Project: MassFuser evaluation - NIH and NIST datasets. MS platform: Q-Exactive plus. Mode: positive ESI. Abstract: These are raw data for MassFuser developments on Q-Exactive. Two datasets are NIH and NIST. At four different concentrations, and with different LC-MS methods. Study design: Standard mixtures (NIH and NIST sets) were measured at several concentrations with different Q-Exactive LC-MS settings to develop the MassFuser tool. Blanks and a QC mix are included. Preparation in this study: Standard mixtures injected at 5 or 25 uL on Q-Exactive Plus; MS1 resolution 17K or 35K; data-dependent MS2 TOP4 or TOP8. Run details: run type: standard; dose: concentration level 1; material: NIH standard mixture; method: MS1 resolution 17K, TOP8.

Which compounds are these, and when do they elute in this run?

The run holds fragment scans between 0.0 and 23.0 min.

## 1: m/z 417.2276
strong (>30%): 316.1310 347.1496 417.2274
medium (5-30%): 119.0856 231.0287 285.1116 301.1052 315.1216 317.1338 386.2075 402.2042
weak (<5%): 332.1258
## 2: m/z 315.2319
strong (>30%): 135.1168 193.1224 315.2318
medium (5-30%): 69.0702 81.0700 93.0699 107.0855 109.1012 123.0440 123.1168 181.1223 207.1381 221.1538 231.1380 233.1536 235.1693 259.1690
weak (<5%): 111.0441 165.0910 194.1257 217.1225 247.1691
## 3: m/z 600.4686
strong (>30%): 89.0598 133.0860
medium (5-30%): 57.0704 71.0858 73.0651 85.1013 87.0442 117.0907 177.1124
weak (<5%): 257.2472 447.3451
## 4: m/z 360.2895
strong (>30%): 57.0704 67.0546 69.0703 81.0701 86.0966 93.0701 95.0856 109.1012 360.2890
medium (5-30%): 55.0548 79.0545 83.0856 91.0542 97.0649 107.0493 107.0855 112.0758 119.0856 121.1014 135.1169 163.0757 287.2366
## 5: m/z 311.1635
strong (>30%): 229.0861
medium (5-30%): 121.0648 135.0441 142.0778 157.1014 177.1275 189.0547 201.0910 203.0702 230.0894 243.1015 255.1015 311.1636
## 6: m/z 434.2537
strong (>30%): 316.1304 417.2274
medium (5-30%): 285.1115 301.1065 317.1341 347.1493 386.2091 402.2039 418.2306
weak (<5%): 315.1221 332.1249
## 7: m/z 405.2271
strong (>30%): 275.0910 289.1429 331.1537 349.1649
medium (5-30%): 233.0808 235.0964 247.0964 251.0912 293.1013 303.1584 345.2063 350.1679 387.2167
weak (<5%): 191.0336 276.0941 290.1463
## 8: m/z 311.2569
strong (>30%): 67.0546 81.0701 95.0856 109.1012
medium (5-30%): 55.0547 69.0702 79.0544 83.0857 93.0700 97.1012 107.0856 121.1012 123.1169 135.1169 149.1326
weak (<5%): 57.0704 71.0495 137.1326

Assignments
1 (417.2276): Level 3: C24H32O6 | [M+H]+ | schisandrin A or isomer | COc1cc2c(c(OC)c1OC)-c1c(cc(OC)c(OC)c1OC)CC(C)C(C)C2. Class: Phenylpropanoids and polyketides / Tannins. It comes off at 13.86 min.
Assigned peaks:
231.0287: C12H7O5+
285.1116: C17H17O4+
315.1216: C18H19O5+
316.1310: C18H20O5+•
347.1496: C19H23O6+ (C5H10 lost)
386.2075: C23H30O5+•
402.2042: C23H30O6+•
417.2274: C24H33O6+ (precursor)
2 (315.2319): C21H31O2+; most likely C21H30O2 as [M+H]+. No structure assigned. It comes off at 13.86 min.
Structure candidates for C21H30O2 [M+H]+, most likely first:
delta9-Tetrahydrocannabinol, CCCCCc1cc(O)c2c(c1)OC(C)(C)C1CCC(C)=CC21 0.21
Cannabidiol, C=C(C)C1CCC(C)=CC1c1c(O)cc(CCCCC)cc1O 0.19
Isotetrahydrocannabinol, C=C(C)C1CCC2(C)CC1c1c(O)cc(CCCCC)cc1O2 0.04
C=C(C)C1CCC=C(C)C1c1c(O)cc(CCCCC)cc1O 0.04
CC=CC1CCC(C)=CC1c1c(O)cc(CCCCC)cc1O 0.04
other 0.48
Assigned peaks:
69.0702: C5H9+
81.0700: C6H9+
93.0699: C7H9+
107.0855: C8H11+
109.1012: C8H13+
111.0441: C6H7O2+
123.0440: C7H7O2+
123.1168: C9H15+
135.1168: C10H15+
165.0910: C10H13O2+
181.1223: C11H17O2+
193.1224: C12H17O2+
207.1381: C13H19O2+
217.1225: C14H17O2+ (C7H14 lost)
221.1538: C14H21O2+ (C7H10 lost)
231.1380: C15H19O2+ (C6H12 lost)
233.1536: C15H21O2+ (C6H10 lost)
235.1693: C15H23O2+ (C6H8 lost)
247.1691: C16H23O2+ (C5H8 lost)
259.1690: C17H23O2+ (C4H8 lost)
315.2318: C21H31O2+ (precursor)
3 (600.4686): [M+NH4]+ of Polidocanol (C30H62O10); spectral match. CCCCCCCCCCCCOCCOCCOCCOCCOCCOCCOCCOCCOCCO The spectrum does not place double bonds or branches. Class: Organic oxygen compounds / Organooxygen compounds. It comes off at 13.33 min.
Assigned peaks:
57.0704: C4H9+
71.0858: C5H11+
73.0651: C4H9O+
85.1013: C6H13+
89.0598: C4H9O2+
117.0907: C6H13O2+
133.0860: C6H13O3+
177.1124: C8H17O4+
257.2472: C16H33O2+
4 (360.2895): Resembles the [M+H-H2O]+ spectrum of FA 20:3;O2 amide of piperidine (m/z 388.3210); the precursor differs by -C2H4. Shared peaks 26, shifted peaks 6. That gives C23H38NO2+. Treat the relationship as a lead only. It comes off at 14.55 min.
Assigned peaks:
55.0548: C4H7+
57.0704: C4H9+
67.0546: C5H7+
69.0703: C5H9+
79.0545: C6H7+
81.0701: C6H9+
86.0966: C5H12N+
91.0542: C7H7+
93.0701: C7H9+
95.0856: C7H11+
97.0649: C6H9O+
107.0493: C7H7O+
107.0855: C8H11+
109.1012: C8H13+
112.0758: C6H10NO+
119.0856: C9H11+
121.1014: C9H13+
135.1169: C10H15+
360.2890: C23H38NO2+ (precursor)
5 (311.1635): Level 2: 4-ethenyl-4,10-dimethyl-2-(2-methylprop-1-enyl)-2,3-dihydropyrano[3,2-c]chromen-5-one | C20H22O3 | [M+H]+ | C=CC1(C)CC(C=C(C)C)Oc2c1c(=O)oc1cccc(C)c21. Belongs to Phenylpropanoids and polyketides / Coumarins and derivatives. It comes off at 13.90 min.
Assigned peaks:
121.0648: C8H9O+
135.0441: C8H7O2+
142.0778: C11H10+•
157.1014: C12H13+
177.1275: C12H17O+
189.0547: C11H9O3+
201.0910: C13H13O2+
203.0702: C12H11O3+
229.0861: C14H13O3+ (C6H10 lost)
243.1015: C15H15O3+ (C5H8 lost)
255.1015: C16H15O3+ from *C1CC(C)(C=C)c2c(c3c(C)cccc3oc2=O)O1
311.1636: C20H23O3+ (precursor)
6 (434.2537): C24H32O6, seen as [M+NH4]+. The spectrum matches schisandrin A, c12c(cc(OC)c(OC)c1OC)CC(C)C(C)Cc1cc(OC)c(OC)c(OC)c1-2 (MSI level 2). It comes off at 13.06 min.
Assigned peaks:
316.1304: C18H20O5+•
347.1493: C19H23O6+ (C5H13N lost)
402.2039: C23H30O6+•
417.2274: C24H33O6+ (NH3 lost)
7 (405.2271): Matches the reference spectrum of 3-[5-hydroxy-7-methoxy-2,3-dimethyl-6-(3-methylbut-2-enyl)-4-oxo-2,3-dihydrochromen-8-yl]hexanoic acid. Formula C23H32O6, ion [M+H]+, structure CCCC(CC(=O)O)c1c(OC)c(CC=C(C)C)c(O)c2c1OC(C)C(C)C2=O. It comes off at 13.64 min.
Assigned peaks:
191.0336: C10H7O4+
233.0808: C13H13O4+
235.0964: C13H15O4+
247.0964: C14H15O4+
251.0912: C13H15O5+
275.0910: C15H15O5+
289.1429: C17H21O4+ from *c1c(OC)c(CC=C(C)C)c(O)c2c1OC(C)C(C)C2=O
293.1013: C15H17O6+
303.1584: C18H23O4+
331.1537: C19H23O5+ (C4H10O lost)
345.2063: C21H29O4+ from *C(CCC)c1c(OC)c(CC=C(C)C)c(O)c2c1OC(C)C(C)C2=O
349.1649: C19H25O6+ from *Cc1c(O)c2c(c(C(CCC)CC(=O)O)c1OC)OC(C)C(C)C2=O
387.2167: C23H31O5+ (H2O lost)
8 (311.2569): Composition C19H35O3+; not identified further. Class: Fatty Acyls. Estimated probability 1.00. It comes off at 13.15 min.
Assigned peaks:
55.0547: C4H7+
57.0704: C4H9+
67.0546: C5H7+
69.0702: C5H9+
71.0495: C4H7O+
79.0544: C6H7+
81.0701: C6H9+
83.0857: C6H11+
93.0700: C7H9+
95.0856: C7H11+
97.1012: C7H13+
107.0856: C8H11+
109.1012: C8H13+
121.1012: C9H13+
123.1169: C9H15+
135.1169: C10H15+
137.1326: C10H17+
149.1326: C11H17+
